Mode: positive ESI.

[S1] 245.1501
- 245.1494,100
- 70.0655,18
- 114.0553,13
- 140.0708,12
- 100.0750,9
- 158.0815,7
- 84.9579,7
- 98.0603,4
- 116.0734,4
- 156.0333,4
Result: Composition C11H21N2O4+; not identified further. RT = 17 s.
Assigned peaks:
245.1494 C11H21N2O4+ (precursor)
158.0815 C7H12NO3+ (loss of C4H9NO)
140.0708 C7H10NO2+
114.0553 C5H8NO2+
100.0750 C5H10NO+
98.0603 C5H8NO+
70.0655 C4H8N+

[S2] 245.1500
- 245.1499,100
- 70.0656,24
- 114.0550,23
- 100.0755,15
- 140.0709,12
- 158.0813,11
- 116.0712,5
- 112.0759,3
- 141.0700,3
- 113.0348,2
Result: C11H21N2O4+; most likely C11H21N2O4 as [M]+. No structure assigned. RT = 22 s.
Possible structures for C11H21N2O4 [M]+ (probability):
C[N+](C)(C)C(CO)C(=O)N1CCCC1C(=O)O (in silico) (0.18)
something else (0.82)
Assigned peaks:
245.1499 C11H21N2O4+ (precursor)
158.0813 C7H12NO3+ (loss of C4H9NO)
140.0709 C7H10NO2+
116.0712 C5H10NO2+
114.0550 C5H8NO2+
113.0348 C4H5N2O2+
112.0759 C6H10NO+
100.0755 C5H10NO+
70.0656 C4H8N+

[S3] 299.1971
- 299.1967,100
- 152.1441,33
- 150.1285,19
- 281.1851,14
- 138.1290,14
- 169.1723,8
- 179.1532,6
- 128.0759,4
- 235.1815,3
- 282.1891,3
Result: C15H27N2O4+; most likely C15H26N2O4 as [M+H]+. No structure assigned. RT = 35 s.
Possible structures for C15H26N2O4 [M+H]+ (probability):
O=C(O)CCC(O)C(=O)NCC1CCCN2CCCCC12 (in silico) (0.16)
O=C(CC(O)CO)C(=O)NCC1CCCN2CCCCC12 (in silico) (0.03)
something else (0.81)
Assigned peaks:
299.1967 C15H27N2O4+ (precursor)
281.1851 C15H25N2O3+ (loss of H2O)
235.1815 C14H23N2O+ (loss of CH2O2 + H2O)
152.1441 C10H18N+
150.1285 C10H16N+

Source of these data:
Organism or sample type: Acinonyx jubatus
Mass spectrometer: maXis
Preparation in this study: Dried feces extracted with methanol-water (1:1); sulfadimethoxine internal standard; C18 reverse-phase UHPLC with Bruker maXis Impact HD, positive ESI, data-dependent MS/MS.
Sample metadata: time: DAY 17; treatment: diet change to new meat diet; method: C18 positive ESI maXis; material: feces; health: healthy
Study: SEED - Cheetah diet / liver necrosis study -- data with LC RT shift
